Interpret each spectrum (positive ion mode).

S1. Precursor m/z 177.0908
133.0650 (100) <C9H9O+ loss of C2H4O>
117.0703 (53) <C9H9+ loss of C2H4O2>
177.0912 (50) <precursor>
121.0651 (18) <C8H9O+ loss of C3H4O>
91.0548 (17) <C7H7+ loss of C4H6O2>
145.0286 (15)
131.0858 (14) <C10H11+ loss of CH2O2>
105.0340 (10) <C7H5O+ loss of C4H8O>
159.0807 (9) <C11H11O+ loss of H2O>
121.1015 (8) <C9H13+ loss of C2O2>
59.0501 (8) <C3H7O+>
81.0706 (8) <C6H9+ loss of C5H4O2>
149.0236 (8)
107.0860 (7) <C8H11+ loss of C3H2O2>
150.0916 (7)
57.0344 (7) <C3H5O+>
159.1169 (6)
95.0861 (6) <C7H11+ loss of C4H2O2>
149.0961 (5) <C10H13O+ loss of CO>
93.0704 (4) <C7H9+ loss of C4H4O2>
55.0187 (4) <C3H3O+>
149.0600 (4) <C9H9O2+ loss of C2H4>
135.0807 (4)
135.1171 (4)
133.1017 (4)
134.0682 (3)
67.0551 (3)
141.1278 (3)
117.0340 (3)
123.1173 (3)
71.0499 (3)
105.0701 (3)
69.0707 (3)
99.0445 (2)
115.0549 (2)
85.1016 (2)
Interpretation: Composition C11H13O2+; not identified further. Estimated probability 0.95. Observed at 636 s.

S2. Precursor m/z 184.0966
121.0652 (100) <C8H9O+ loss of CH5NO2>
107.0861 (11) <C8H11+ loss of CH3NO3>
124.0760 (11)
184.0975 (8) <precursor>
167.1069 (7)
149.0965 (7)
149.0599 (7) <C9H9O2+ loss of H2O + NH3>
166.1227 (7)
121.1018 (7)
93.0705 (6) <C7H9+ loss of C2H5NO3>
138.0552 (6)
166.0854 (5)
139.1120 (5)
123.0808 (5) <C8H11O+ loss of CH3NO2>
97.0654 (4) <C6H9O+ loss of C3H5NO2>
95.0862 (4) <C7H11+ loss of C2H3NO3>
81.0706 (4) <C6H9+>
111.0446 (4)
123.1174 (4)
167.0702 (4)
125.0963 (4)
69.0708 (4)
166.0495 (3)
109.0654 (3)
138.0908 (3)
79.0551 (3)
71.0502 (3)
105.0703 (3)
109.1017 (3)
67.0552 (3)
125.0597 (3)
139.0757 (3)
57.0708 (3)
124.0845 (3)
83.0863 (2)
Interpretation: C9H14NO3+; most likely C9H10O3 as [M+NH4]+. No structure assigned. Estimated probability 0.77. Observed at 636 s.

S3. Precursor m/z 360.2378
86.0971 (100) <C5H12N+>
132.1022 (94) <C6H14NO2+>
147.1172 (75) <C11H15+>
133.1015 (42) <C10H13+>
260.2014 (33) <C17H26NO+>
165.1278 (27) <C11H17O+>
93.0705 (23) <C7H9+>
151.1121 (22) <C10H15O+>
175.1122 (21) <C12H15O+>
149.0600 (19) <C9H9O2+>
306.2072 (16) <C18H28NO3+ loss of 3 H2O>
193.1230 (15) <C12H17O2+>
278.2122 (15) <C17H28NO2+ loss of CH6O4>
123.0809 (13) <C8H11O+>
254.1757 (12) <C14H24NO3+>
105.0705 (10) <C8H9+>
71.0500 (10) <C4H7O+>
285.1128 (10)
149.1329 (9) <C11H17+>
81.0706 (9) <C6H9+>
95.0862 (9) <C7H11+>
119.0860 (8) <C9H11+>
107.0861 (8) <C8H11+>
91.0548 (7) <C7H7+>
208.1703 (7) <C13H22NO+>
121.0653 (6) <C8H9O+>
121.1016 (6) <C9H13+>
131.0859 (6) <C10H11+>
229.1008 (5)
69.0707 (5) <C5H9+>
97.0654 (4) <C6H9O+>
191.0707 (4) <C11H11O3+>
314.1428 (4)
79.0550 (4)
125.0600 (4)
70.0660 (4)
Interpretation: C18H34NO6+; most likely C18H33NO6 as [M+H]+. No structure assigned. Class: Carboxylic acids and derivatives. Estimated probability 0.95. Observed at 636 s.

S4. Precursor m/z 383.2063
301.1804 (100) <C19H25O3+ loss of CH6O4>
329.1753 (77) <C20H25O4+ loss of 3 H2O>
273.1854 (76) <C18H25O2+>
255.1748 (61) <C18H23O+>
283.1698 (55) <C19H23O2+>
347.1859 (44) <C20H27O5+ loss of 2 H2O>
311.1649 (29) <C20H23O3+ loss of H8O4>
137.0964 (28) <C9H13O+>
319.1913 (24) <C19H27O4+ loss of CH2O2 + H2O>
299.1649 (23) <C19H23O3+ loss of CH8O4>
121.1016 (20) <C9H13+>
237.1642 (20) <C18H21+>
109.1017 (19) <C8H13+>
107.0861 (18) <C8H11+>
291.1962 (18) <C18H27O3+ loss of C2H4O4>
265.1593 (15) <C19H21O+>
153.0913 (15) <C9H13O2+>
149.0964 (14) <C10H13O+>
95.0861 (13) <C7H11+>
131.0858 (13) <C10H11+>
383.2040 (13) <precursor>
165.0914 (12) <C10H13O2+>
93.0705 (11) <C7H9+>
119.0859 (10) <C9H11+>
227.1797 (10) <C17H23+>
167.1071 (8) <C10H15O2+>
81.0706 (8) <C6H9+>
271.1703 (8) <C18H23O2+>
145.1016 (7) <C11H13+>
105.0704 (7) <C8H9+>
239.1798 (7) <C18H23+>
365.1971 (7) <C20H29O6+ loss of H2O>
257.1908 (6) <C18H25O+>
135.0809 (5) <C9H11O+>
243.1745 (5) <C17H23O+>
159.1169 (5) <C12H15+>
Interpretation: Composition C20H31O7+; not identified further. Estimated probability 0.94. Observed at 636 s.

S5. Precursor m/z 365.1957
301.1803 (100) <C19H25O3+ loss of CH2O2 + H2O>
273.1853 (94) <C18H25O2+ loss of C2H4O4>
255.1747 (70) <C18H23O+>
283.1697 (60) <C19H23O2+ loss of CH6O4>
329.1753 (43) <C20H25O4+ loss of 2 H2O>
165.0913 (33) <C10H13O2+>
137.0963 (26) <C9H13O+>
95.0861 (26) <C7H11+>
347.1870 (23) <C20H27O5+ loss of H2O>
237.1642 (21) <C18H21+>
311.1646 (19) <C20H23O3+ loss of 3 H2O>
81.0706 (18) <C6H9+>
93.0705 (18) <C7H9+>
107.0859 (16) <C8H11+>
149.0963 (15) <C10H13O+>
109.1016 (15) <C8H13+>
119.0859 (14) <C9H11+>
121.1015 (14) <C9H13+>
145.1014 (13) <C11H13+>
265.1592 (13) <C19H21O+>
135.0807 (13) <C9H11O+>
227.1795 (12) <C17H23+>
271.1699 (12) <C18H23O2+ loss of C2H6O4>
365.1963 (12) <precursor>
199.1119 (11) <C14H15O+>
109.0653 (11) <C7H9O+>
105.0704 (11) <C8H9+>
97.0654 (10) <C6H9O+>
209.1163 (10)
133.1015 (10) <C10H13+>
123.0807 (10) <C8H11O+>
135.1170 (10) <C10H15+>
319.1906 (10) <C19H27O4+ loss of CH2O2>
159.1171 (9) <C12H15+>
131.0858 (9) <C10H11+>
120.0812 (9)
Interpretation: Composition C20H29O6+; not identified further. Estimated probability 1.00. Observed at 636 s.

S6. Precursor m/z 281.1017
263.0920 (100) <C14H15O5+ loss of H2O>
159.0808 (30) <C11H11O+>
204.0787 (22) <C12H12O3+•>
217.0864 (20) <C13H13O3+ loss of CH2O2 + H2O>
187.0759 (19) <C12H11O2+ loss of C2H6O4>
131.0859 (17) <C10H11+>
231.0656 (15) <C13H11O4+ loss of CH6O2>
203.0707 (11) <C12H11O3+ loss of C2H6O3>
245.1177 (11)
173.0600 (11) <C11H9O2+>
233.0812 (10) <C13H13O4+ loss of CH4O2>
235.0606 (10) <C12H11O5+ loss of C2H6O>
245.0815 (9) <C14H13O4+ loss of 2 H2O>
263.1271 (9)
199.1126 (8)
217.1218 (7)
157.0652 (7) <C11H9O+>
175.0759 (7) <C11H11O2+>
193.0865 (7) <C11H13O3+ loss of C3H4O3>
123.0808 (7) <C8H11O+>
185.0603 (6) <C12H9O2+ loss of C2H8O4>
105.0705 (6) <C8H9+>
107.0861 (6) <C8H11+>
97.0655 (6) <C6H9O+>
95.0860 (6) <C7H11+>
109.0653 (6) <C7H9O+>
245.1538 (5)
93.0705 (5) <C7H9+>
175.1123 (5) <C12H15O+>
81.0706 (5) <C6H9+>
135.0808 (5) <C9H11O+>
189.0914 (5) <C12H13O2+ loss of C2H4O4>
151.0757 (5) <C9H11O2+>
109.1017 (5) <C8H13+>
203.1067 (4) <C13H15O2+ loss of CH2O4>
119.0858 (4) <C9H11+>
Interpretation: C14H17O6+; most likely C14H16O6 as [M+H]+. No structure assigned. Estimated probability 0.82. Observed at 637 s.

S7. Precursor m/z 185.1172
121.0652 (100) <C8H9O+ loss of C2H8O2>
107.0861 (24) <C8H11+ loss of C2H6O3>
167.1070 (23) <C10H15O2+ loss of H2O>
149.0964 (17) <C10H13O+ loss of 2 H2O>
121.1016 (16) <C9H13+ loss of CH2O2 + H2O>
139.1120 (13) <C9H15O+ loss of CH2O2>
93.0705 (11) <C7H9+ loss of C3H8O3>
102.0919 (8)
185.1172 (8) <precursor>
140.1072 (7)
125.0964 (7) <C8H13O+ loss of C2H4O2>
85.0655 (6) <C5H9O+>
167.0706 (6)
97.0654 (6) <C6H9O+ loss of C4H8O2>
112.1126 (6)
111.0446 (6) <C6H7O2+ loss of C4H10O>
69.0708 (6) <C5H9+>
79.0550 (6) <C6H7+>
95.0862 (5) <C7H11+ loss of C3H6O3>
81.0706 (5) <C6H9+>
149.0600 (5)
123.0809 (5) <C8H11O+ loss of C2H6O2>
109.0654 (5) <C7H9O+ loss of C3H8O2>
71.0500 (5) <C4H7O+>
139.0757 (5) <C8H11O2+ loss of C2H6O>
168.1385 (4)
125.0601 (4) <C7H9O2+ loss of C3H8O>
123.1173 (3)
122.0686 (3)
111.0809 (3)
100.0763 (3)
97.1019 (3)
149.1326 (3)
83.0864 (3)
83.0499 (3)
105.0703 (3)
Interpretation: Composition C10H17O3+; not identified further. Estimated probability 0.99. Observed at 637 s.

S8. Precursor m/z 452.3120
452.3132 (100) <precursor>
406.3074 (27) <C23H40N3O3+ loss of CH2O2>
156.0771 (27) <C6H10N3O2+>
110.0718 (21) <C5H8N3+>
84.0815 (9) <C5H10N+>
112.0874 (5) <C5H10N3+>
408.3230 (5) <C23H42N3O3+ loss of CO2>
124.0397 (5) <C6H6NO2+>
208.0971 (4) <C11H14NO3+>
116.0711 (4) <C5H10NO2+>
70.0660 (4) <C4H8N+>
435.2873 (3) <C24H39N2O5+ loss of NH3>
434.2990 (3)
95.0610 (3) <C5H7N2+>
288.1962 (2) <C18H26NO2+>
407.2987 (2)
86.0972 (2) <C5H12N+>
213.1243 (2) <C10H17N2O3+>
95.0861 (2) <C7H11+>
99.0812 (1) <C6H11O+>
120.0811 (1) <C8H10N+>
81.0706 (1) <C6H9+>
289.0992 (1)
140.0710 (1) <C7H10NO2+>
389.2820 (1) <C23H37N2O3+ loss of CH5NO2>
114.0917 (1)
121.1016 (1)
109.1016 (1)
83.0610 (1)
306.2066 (1)
164.0711 (1)
391.2993 (1)
107.0863 (1)
72.0816 (1)
166.0859 (1)
133.1018 (1)
Interpretation: C24H42N3O5+; most likely C24H41N3O5 as [M+H]+. No structure assigned. Class: Carboxylic acids and derivatives. Estimated probability 0.86. Observed at 637 s.
Candidates for C24H41N3O5 [M+H]+, with the chance of each: O=C(O)CCCCCCCCCCCCCCCCC(=O)NC(Cc1cnc[nH]1)C(=O)O (in silico): 12%; O=C(CCCCCCCC1OC1CCCCCCCCO)NC(Cc1cnc[nH]1)C(=O)O (in silico): 4%; none of these: 84%

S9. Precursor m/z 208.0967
120.0811 (100) <C8H10N+ phenylalanine immonium>
166.0864 (40) <C9H12NO2+ loss of C2H2O>
162.0914 (19) <C10H12NO+ loss of CH2O2>
121.0650 (9)
131.0858 (5)
149.0964 (4)
149.0601 (2) <C9H9O2+ (piece *C(Cc1ccccc1)C(=O)O)>
191.1065 (2)
Interpretation: [M+H]+ of N-acetylphenylalanine (C11H13NO3); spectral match. C(Cc1ccccc1)(N=C(C)O)C(=O)O. Class: Organic acids and derivatives / Carboxylic acids and derivatives. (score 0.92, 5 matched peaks). Observed at 637 s.

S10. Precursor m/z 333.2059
269.1902 (100) <C19H25O+ loss of CH2O2 + H2O>
287.2010 (61) <C19H27O2+ loss of CH2O2>
251.1798 (39) <C19H23+ loss of CH6O4>
241.1953 (35) <C18H25+ loss of C2H4O4>
315.1961 (26) <C20H27O3+ loss of H2O>
137.0963 (20) <C9H13O+>
259.2060 (18) <C18H27O+ loss of C2H2O3>
257.1904 (17) <C18H25O+ loss of C2H4O3>
130.0654 (16)
297.1855 (11) <C20H25O2+ loss of 2 H2O>
211.1486 (9) <C16H19+>
95.0861 (8) <C7H11+>
109.1017 (8) <C8H13+>
239.1797 (7) <C18H23+ loss of C2H6O4>
137.0599 (7) <C8H9O2+>
191.1069 (7) <C12H15O2+>
167.0705 (6) <C9H11O3+>
157.0763 (6)
159.1171 (6) <C12H15+>
187.1121 (5) <C13H15O+>
199.1121 (5) <C14H15O+>
287.1422 (5)
119.0859 (5) <C9H11+>
81.0706 (5) <C6H9+>
213.1641 (5) <C16H21+>
209.1332 (5)
171.1170 (5) <C13H15+>
145.1013 (4) <C11H13+>
93.0704 (4) <C7H9+>
160.0760 (4)
107.0860 (4) <C8H11+>
133.1015 (4) <C10H13+>
227.1795 (4)
105.0703 (4)
231.1386 (4)
195.1173 (4)
Interpretation: Composition C20H29O4+; not identified further. Estimated probability 1.00. Observed at 638 s.

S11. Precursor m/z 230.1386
99.0810 (100) <C6H11O+>
109.1017 (21) <C8H13+>
213.1027 (16)
81.0706 (14) <C6H9+>
230.1394 (9) <precursor>
212.1286 (8) <C11H18NO3+ loss of H2O>
185.1077 (6)
156.0658 (6) <C7H10NO3+ loss of C4H10O>
166.1229 (5) <C10H16NO+ loss of CH2O2 + H2O>
76.0401 (5) <C2H6NO2+>
137.0965 (4)
173.1177 (4)
Interpretation: Composition C11H20NO4+; not identified further. Class: Carboxylic acids and derivatives. Estimated probability 1.00. Observed at 638 s.

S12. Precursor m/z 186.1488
186.1492 (100) <precursor>
102.0919 (63)
112.1125 (57)
140.1072 (42)
85.0655 (32) <C5H9O+>
168.1386 (30) <C10H18NO+ loss of H2O>
100.0762 (27)
101.0841 (24)
84.0815 (19)
81.0706 (16) <C6H9+>
122.0685 (11)
71.0500 (10) <C4H7O+>
67.0551 (9) <C5H7+>
109.0652 (9) <C7H9O+ loss of C3H11NO>
123.1172 (9) <C9H15+ loss of CH5NO2>
95.0862 (9) <C7H11+ loss of C3H9NO2>
109.1017 (8) <C8H13+ loss of C2H7NO2>
123.0808 (8) <C8H11O+ loss of C2H9NO>
126.0917 (7)
70.0660 (6)
57.0708 (6) <C4H9+>
71.0864 (6) <C5H11+>
126.1280 (5)
57.0345 (5) <C3H5O+>
107.0861 (5) <C8H11+ loss of C2H9NO2>
86.0607 (5)
86.0970 (5)
141.0914 (4) <C8H13O2+ loss of C2H7N>
122.1050 (4)
110.0970 (3)
133.1016 (3) <C10H13+ loss of 2 H2O + NH3>
108.0893 (3)
169.0862 (3)
69.0708 (3) <C5H9+>
93.0705 (3) <C7H9+ loss of C3H11NO2>
127.0760 (3) <C7H11O2+ loss of C3H9N>
Interpretation: Composition C10H20NO2+; not identified further. Estimated probability 1.00. Observed at 638 s.

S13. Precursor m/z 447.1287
275.0555 (100) <C14H11O6+>
217.0499 (79) <C12H9O4+>
145.0650 (50) <C10H9O+>
231.0655 (42) <C13H11O4+>
265.0864 (29) <C17H13O3+>
249.0761 (25) <C13H13O5+>
173.0600 (24) <C11H9O2+>
325.1077 (24) <C19H17O5+>
117.0703 (22) <C9H9+>
297.1127 (20) <C18H17O4+>
351.0870 (20) <C20H15O6+ loss of C2H8O4>
237.0913 (17) <C16H13O2+>
189.0550 (14) <C11H9O3+>
155.0707 (12) <C8H11O3+>
369.0976 (12) <C20H17O7+ loss of C2H6O3>
123.0444 (9) <C7H7O2+>
219.0808 (9) <C16H11O+>
383.1129 (9) <C21H19O7+ loss of CH2O2 + H2O>
140.0470 (7)
293.0817 (7) <C18H13O4+>
155.0602 (6)
263.0708 (6) <C17H11O3+>
323.0923 (5) <C19H15O5+>
166.0868 (5)
171.0441 (5) <C11H7O2+>
361.0266 (5)
95.0497 (5) <C6H7O+>
357.1340 (4) <C20H21O6+ loss of C2H2O4>
233.0602 (4) <C16H9O2+>
91.0585 (4)
73.0476 (4)
120.0812 (4)
341.1022 (4)
342.1097 (4)
271.0973 (3)
242.0215 (3)
Interpretation: C22H23O10+; most likely C22H22O10 as [M+H]+. No structure assigned. Estimated probability 0.97. Observed at 638 s.
Candidates for C22H22O10 [M+H]+, with the chance of each: COc1cc(C2c3c(cc(OC)c(O)c3OC)C=C(C(=O)O)C2C(=O)O)cc(OC)c1O: 11%; COc1cc(C=C2C(=O)OC(c3cc(OC)c(O)c(OC)c3)C2C(=O)O)cc(OC)c1O: 9%; COC1=CC(=CC(C(=O)O)C(=Cc2cc(OC)c(O)c(OC)c2)C(=O)O)C=C(OC)C1=O: 5%; none of these: 75%

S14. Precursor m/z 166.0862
121.0651 (100) <C8H9O+ loss of CH3NO>
120.0812 (55) <C8H10N+ loss of CH2O2>
148.0477 (17)
93.0705 (3)
166.0858 (3) <precursor>
149.0602 (3)
147.0443 (3)
107.0496 (3)
121.1009 (3)
103.0548 (2)
120.0518 (2)
Interpretation: Composition C9H12NO2+; not identified further. Possibly formed in the source. Estimated probability 1.00. Possibly an in-source product of S9. Observed at 639 s.

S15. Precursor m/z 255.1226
191.1069 (100) <C12H15O2+ loss of CH2O2 + H2O>
219.1021 (51) <C13H15O3+ loss of 2 H2O>
201.0914 (48) <C13H13O2+ loss of 3 H2O>
123.0808 (48) <C8H11O+>
177.0913 (47) <C11H13O2+ loss of C2H6O3>
179.0706 (47) <C10H11O3+ loss of C3H8O2>
149.0964 (40) <C10H13O+>
139.1119 (38) <C9H15O+>
209.1162 (37)
219.1375 (36)
173.1328 (34)
95.0861 (32) <C7H11+>
135.0807 (30) <C9H11O+>
167.1433 (29) <C11H19O+ loss of C2O4>
107.0860 (29) <C8H11+>
173.0965 (29) <C12H13O+ loss of CH6O4>
201.1278 (27)
111.0445 (26) <C6H7O2+>
81.0706 (25) <C6H9+>
151.0756 (24) <C9H11O2+>
237.1488 (24)
109.0653 (23) <C7H9O+>
191.1433 (23)
93.0704 (21) <C7H9+>
125.0601 (21) <C7H9O2+>
237.1126 (21) <C13H17O4+ loss of H2O>
159.1169 (20) <C12H15+ loss of CH4O5>
121.1015 (20) <C9H13+>
159.0806 (20) <C11H11O+ loss of C2H8O4>
121.0652 (20) <C8H9O+>
167.1069 (20) <C10H15O2+ loss of C3H4O3>
97.0654 (18) <C6H9O+>
131.0858 (18) <C10H11+>
145.1014 (16) <C11H13+>
67.0550 (15) <C5H7+>
153.0913 (15) <C9H13O2+>
Interpretation: C13H19O5+; most likely C13H18O5 as [M+H]+. No structure assigned. Estimated probability 0.79. Observed at 639 s.
Candidates for C13H18O5 [M+H]+, with the chance of each: CC12CCC3CCCC4CC(=O)OC(O1)C34OO2: 12%; CC(=O)C(CC(=O)O)C1=C(O)CC(C)(C)CC1=O: 3%; none of these: 85%

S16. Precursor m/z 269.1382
167.1069 (100) <C10H15O2+>
111.0445 (32) <C6H7O2+>
209.1174 (31) <C12H17O3+ loss of C2H4O2>
179.1186 (26)
153.0550 (22) <C8H9O3+>
205.0978 (22)
81.0706 (21) <C6H9+>
123.0808 (19) <C8H11O+>
121.1016 (19) <C9H13+>
107.0860 (18) <C8H11+>
145.1015 (18) <C11H13+>
151.0757 (17) <C9H11O2+>
191.1073 (17) <C12H15O2+ loss of C2H6O3>
163.1121 (16) <C11H15O+>
109.0652 (16) <C7H9O+>
187.1122 (15) <C13H15O+ loss of CH6O4>
205.1229 (15) <C13H17O2+ loss of CH2O2 + H2O>
233.1174 (14) <C14H17O3+ loss of 2 H2O>
93.0704 (13) <C7H9+>
149.0965 (13) <C10H13O+>
95.0862 (12) <C7H11+>
119.0858 (11) <C9H11+>
105.0703 (11) <C8H9+>
139.1119 (11) <C9H15O+>
97.0654 (11) <C6H9O+>
135.1170 (11) <C10H15+>
109.1016 (10) <C8H13+>
165.0913 (10) <C10H13O2+>
241.1954 (10)
159.1171 (10) <C12H15+>
251.1272 (10)
173.0965 (9) <C12H13O+ loss of C2H8O4>
123.1171 (9) <C9H15+>
133.1016 (9) <C10H13+>
131.0858 (8) <C10H11+>
147.1171 (8) <C11H15+>
Interpretation: Composition C14H21O5+; not identified further. Estimated probability 0.99. Observed at 639 s.

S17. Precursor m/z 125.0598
125.0601 (100) <precursor>
97.0654 (22) <C6H9O+ loss of CO>
79.0550 (15) <C6H7+ loss of CH2O2>
81.0706 (9) <C6H9+ loss of CO2>
107.0861 (9)
107.0497 (8) <C7H7O+ loss of H2O>
83.0499 (7) <C5H7O+ loss of C2H2O>
55.0552 (7) <C4H7+ loss of C3H2O2>
69.0707 (7) <C5H9+ loss of C2O2>
54.0348 (5)
69.0344 (5) <C4H5O+ loss of C3H4O>
97.0291 (5) <C5H5O2+ loss of C2H4>
55.0188 (3) <C3H3O+ loss of C4H6O>
67.0551 (3) <C5H7+ loss of C2H2O2>
97.1017 (3)
95.0497 (2) <C6H7O+ loss of CH2O>
97.0401 (2)
83.0863 (2)
91.0550 (2)
57.0343 (1) <C3H5O+ loss of C4H4O>
105.0703 (1)
84.0452 (1)
65.0393 (1) <C5H5+ loss of C2H4O2>
81.0342 (1) <C5H5O+ loss of C2H4O>
111.0211 (1)
105.0455 (1)
97.0083 (1)
Interpretation: Composition C7H9O2+; not identified further. Estimated probability 1.00. Observed at 640 s.

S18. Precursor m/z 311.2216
81.0706 (100) <C6H9+>
69.0707 (100) <C5H9+>
107.0860 (84) <C8H11+>
125.0964 (67) <C8H13O+>
275.2009 (62) <C18H27O2+ loss of 2 H2O>
99.0810 (53) <C6H11O+>
95.0861 (44) <C7H11+>
133.1015 (43) <C10H13+>
97.1018 (41) <C7H13+>
105.0704 (37) <C8H9+>
79.0550 (33) <C6H7+>
67.0551 (33) <C5H7+>
145.1014 (33) <C11H13+>
147.1171 (33) <C11H15+>
93.0705 (32) <C7H9+>
119.0860 (30) <C9H11+>
121.1015 (29) <C9H13+>
83.0862 (28) <C6H11+>
131.0859 (27) <C10H11+>
109.1017 (26) <C8H13+>
85.0655 (24) <C5H9O+>
149.0966 (23) <C10H13O+>
189.1129 (23) <C9H17O4+>
97.0653 (22) <C6H9O+>
135.1173 (21) <C10H15+>
123.0808 (21) <C8H11O+>
293.2091 (21)
249.1852 (19) <C16H25O2+ loss of C2H6O2>
159.1171 (19) <C12H15+>
91.0548 (19) <C7H7+>
55.0552 (18) <C4H7+>
208.1090 (16) <C12H16O3+•>
135.0808 (16) <C9H11O+>
265.0103 (16)
111.0808 (13) <C7H11O+>
171.1018 (13) <C9H15O3+>
Interpretation: Composition C18H31O4+; not identified further. Estimated probability 1.00. Observed at 640 s.

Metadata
Organism or sample type: Mus musculus
Instrument: Q-Exactive
Study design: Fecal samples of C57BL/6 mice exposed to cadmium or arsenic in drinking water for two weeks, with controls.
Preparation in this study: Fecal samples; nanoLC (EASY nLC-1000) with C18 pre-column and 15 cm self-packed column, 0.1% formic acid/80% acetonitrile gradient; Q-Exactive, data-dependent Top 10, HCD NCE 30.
Time: 2 weeks exposure
Method: nanoLC Q-Exactive positive DDA
Material: feces
Strain: C57BL/6
Medium: drinking water
Dataset: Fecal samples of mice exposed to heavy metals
